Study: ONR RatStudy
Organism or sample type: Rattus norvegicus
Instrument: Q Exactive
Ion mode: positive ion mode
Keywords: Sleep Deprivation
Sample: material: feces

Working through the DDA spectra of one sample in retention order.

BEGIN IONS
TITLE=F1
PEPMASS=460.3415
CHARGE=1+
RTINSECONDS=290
107.0856 70 C8H11+
109.0649 54 C7H9O+
119.0856 999 C9H11+
120.0889 86
124.0757 54 C7H10NO+
135.0804 234 C9H11O+
149.0962 70 C10H13O+
159.1171 46 C12H15+
166.1227 84 C10H16NO+
371.2856 43
425.3045 62 C28H41O3+
442.3317 938 C28H44NO3+
443.3352 331
460.3423 235 C28H46NO4+ precursor
END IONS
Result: Composition C28H46NO4+; not identified further.

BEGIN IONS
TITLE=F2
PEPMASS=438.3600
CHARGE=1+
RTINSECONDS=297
69.0702 480 C5H9+
81.0700 847 C6H9+
93.0698 439 C7H9+
95.0855 910 C7H11+
107.0856 801 C8H11+
109.1012 999 C8H13+
119.0856 550 C9H11+
121.1012 783 C9H13+
123.1169 550 C9H15+
135.1170 483 C10H15+
145.1012 475 C11H13+
147.1167 451 C11H15+
149.0963 492 C10H13O+
159.1170 433 C12H15+
END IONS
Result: Likely formula C26H44O4 ([M+NH4]+, ion C26H48NO4+).

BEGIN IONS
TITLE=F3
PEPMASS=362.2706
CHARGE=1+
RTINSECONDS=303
57.0704 498 C4H9+
81.0700 162 C6H9+
85.0648 146 C5H9O+
95.0855 200 C7H11+
137.0598 310 C8H9O2+
149.0234 452 C8H5O3+
211.1482 289
253.1953 999 C19H25+
254.1981 220
299.2004 818 C20H27O2+
300.2043 174
315.1954 177
321.1824 412
343.3000 194
END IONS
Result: Likely formula C22H32O3 ([M+NH4]+, ion C22H36NO3+). Class: Prenol lipids.
Chance of each structure for C22H32O3 [M+NH4]+: 7beta-ethoxycallitirisic acid, CCOC1CC2C(C)(C(=O)O)CCCC2(C)c2ccc(C(C)C)cc21 (23%); CCOC(=O)C1(C)CCCC2(C)c3ccc(C(C)C)cc3C(O)CC12 (7%); other (70%)

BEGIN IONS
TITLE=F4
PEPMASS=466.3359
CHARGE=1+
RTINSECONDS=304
75.0266 999 C3H7S+
81.0701 88 C6H9+
92.0530 321 C3H10NS+
95.0856 89 C7H11+
135.1169 85 C10H15+
147.1169 86 C11H15+
174.0949 107 C8H16NOS+
215.1801 103 C16H23+
321.2579 127 C24H33+
339.2687 181 C24H35O+
413.3062 99
430.3143 886 C27H44NOS+
431.3175 317
448.3234 165
END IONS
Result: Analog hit: Met-DCA | CSCCC(NC(=O)CCC(C)C1CCC2C3CCC4CC(O)CCC4(C)C3CC(O)C12C)C(=O)O | [M+H]+ | delta -58.0055 | -C2H2O2. Formula C27H47NO3S, [M+H]+. Treat the relationship as a lead only.

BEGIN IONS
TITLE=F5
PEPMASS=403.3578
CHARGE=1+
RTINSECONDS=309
69.0702 705 C5H9+
81.0701 813 C6H9+
95.0856 801 C7H11+
107.0856 650 C8H11+
109.1013 797 C8H13+
121.1012 565 C9H13+
123.1169 405 C9H15+
135.1171 615 C10H15+
147.1170 502 C11H15+
161.1329 452 C12H17+
189.1635 372 C14H21+
257.2266 715 C19H29+
385.3478 999 C27H45O+
386.3497 379
END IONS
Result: Composition C27H47O2+; not identified further. Class: Steroids and steroid derivatives.

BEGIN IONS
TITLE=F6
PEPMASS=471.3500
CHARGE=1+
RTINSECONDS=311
81.0701 172 C6H9+
95.0856 220 C7H11+
107.0857 209 C8H11+
109.1012 226 C8H13+
119.0858 119 C9H11+
121.1016 129 C9H13+
123.1171 130 C9H15+
133.1012 112 C10H13+
135.1169 155 C10H15+
149.0963 106 C10H13O+
159.1174 121 C12H15+
409.2720 111
427.2823 142
471.3533 999
END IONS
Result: Level 3: C30H46O4 | [M+H]+ | enoxolone or isomer | CC1(C(=O)O)CCC2(C)CCC3(C)C(=CC(=O)C4C5(C)CCC(O)C(C)(C)C5CCC43C)C2C1 Ambiguous: CC1(C(=O)O)CCC2(C)CCC3(C)C(=C2C1)CC(=O)C1C2(C)CCC(O)C(C)(C)C2CCC13C fits too. Compound class: Lipids and lipid-like molecules / Prenol lipids.

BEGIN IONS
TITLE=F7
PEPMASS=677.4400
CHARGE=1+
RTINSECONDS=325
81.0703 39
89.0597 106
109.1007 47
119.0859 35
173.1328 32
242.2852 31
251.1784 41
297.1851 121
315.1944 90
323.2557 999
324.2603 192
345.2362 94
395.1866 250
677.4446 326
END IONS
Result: Not annotated.

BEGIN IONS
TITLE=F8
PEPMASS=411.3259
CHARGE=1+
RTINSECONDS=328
57.0704 184 C4H9+
71.0859 249 C5H11+
95.0857 165 C7H11+
107.0856 181 C8H11+
109.1013 159 C8H13+
145.1013 124 C11H13+
159.0806 187 C11H11O+
173.0963 196 C12H13O+
199.1120 122 C14H15O+
285.1854 225 C19H25O2+
285.2216 352 C20H29O+
299.2003 360 C20H27O2+
343.2227 339
411.3271 999 C28H43O2+ precursor
END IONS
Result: Composition C28H43O2+; not identified further.

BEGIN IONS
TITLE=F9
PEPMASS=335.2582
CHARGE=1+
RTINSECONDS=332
57.0704 95 C4H9+
71.0859 114 C5H11+
81.0702 80 C6H9+
85.1014 69 C6H13+
89.0598 279
95.0856 97 C7H11+
123.0805 166 C8H11O+
133.0863 60
151.0966 206
179.1431 457 C12H19O+
180.1469 60
279.1946 96 C17H27O3+
303.2310 75 C20H31O2+
335.2583 999 C21H35O3+ precursor
END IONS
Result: Composition C21H35O3+; not identified further.
Chance of each structure: methyl 9-(3,4-dimethyl-5-pentylfuran-2-yl)non-8-enoate, CCCCCc1oc(C=CCCCCCCC(=O)OC)c(C)c1C as [M+H]+ (30%); CCCCCc1oc(C(O)CCCCCCCC(=O)OC)c(C)c1C as [M+H-H2O]+ (4%); other (66%)

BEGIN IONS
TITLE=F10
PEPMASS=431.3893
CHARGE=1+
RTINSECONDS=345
57.0705 231 C4H9+
69.0702 347 C5H9+
81.0700 276 C6H9+
83.0858 144 C6H11+
95.0856 360 C7H11+
107.0856 393 C8H11+
109.1014 277 C8H13+
119.0856 999 C9H11+
121.1012 219 C9H13+
135.0805 253 C9H11O+
149.0962 251 C10H13O+
151.0752 310 C9H11O2+
339.3452 246
413.3444 222
END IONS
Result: Likely formula C29H50O2 ([M+H]+, ion C29H51O2+).
Chance of each structure for C29H50O2 [M+H]+: alpha-Tocopherol, Cc1c(C)c2c(c(C)c1O)CCC(C)(CCCC(C)CCCC(C)CCCC(C)C)O2 (30%); CC(C)CCCC(C)C1CCC2(C)C3CCC4C(C)OC(=O)CCC4(C)C3CCC12C (14%); CC(C)CCCC(C)C1CCC2C3=CCC4C(C)(CO)C(O)CCC4(C)C3CCC21C (6%); 5alpha-Cholestan-3beta-ol, acetate, CC(=O)OC1CCC2(C)C(CCC3C2CCC2(C)C(C(C)CCCC(C)C)CCC32)C1 (5%); other (45%)

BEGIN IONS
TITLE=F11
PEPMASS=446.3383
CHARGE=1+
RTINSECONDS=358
95.0857 75 C7H11+
150.0677 140 C9H10O2+•
151.0755 999 C9H11O2+
152.0787 92
165.0907 53 C10H13O2+
177.0912 221 C11H13O2+
187.1121 64 C13H15O+
189.0908 68 C12H13O2+
191.1068 410 C12H15O2+
192.1105 71
205.1230 152 C13H17O2+
400.3346 102 C25H42N3O+
428.3281 150 C26H42N3O2+
446.3390 354 C26H44N3O3+ precursor
END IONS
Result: Formula only (level 4): C26H43N3O3, [M+H]+.

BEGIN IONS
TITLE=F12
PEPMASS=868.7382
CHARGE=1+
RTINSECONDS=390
57.0704 414 C4H9+
67.0546 500 C5H7+
79.0546 448 C6H7+
81.0701 816 C6H9+
93.0700 815 C7H9+
95.0856 847 C7H11+
107.0856 439 C8H11+
109.1011 318 C8H13+
121.1013 552 C9H13+
135.1169 417 C10H15+
261.2209 406 C18H29O+
573.4886 999 C37H65O4+
574.4947 359
595.4766 411 C39H63O4+
END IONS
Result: Level 3: TG 52:6 | C55H94O6 | [M+NH4]+.

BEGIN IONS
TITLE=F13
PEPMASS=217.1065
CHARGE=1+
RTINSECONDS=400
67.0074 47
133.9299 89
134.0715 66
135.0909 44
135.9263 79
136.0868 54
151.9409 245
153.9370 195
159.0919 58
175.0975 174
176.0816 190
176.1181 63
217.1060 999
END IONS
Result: Unassigned.

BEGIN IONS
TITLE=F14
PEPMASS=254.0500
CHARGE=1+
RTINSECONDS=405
64.9779 120 CH2ClO+
82.0650 83 C5H8N+
87.0440 186 C4H7O2+
111.9927 110
152.0065 107 C5H5ClF2N+
172.0863 160
194.0534 134
195.0122 999 C6H6ClF2N2O+
END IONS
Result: C8H11ClF2N3O2+ fits the precursor and fragments; [M+H]+ of C8H10ClF2N3O2. Structure not assigned.
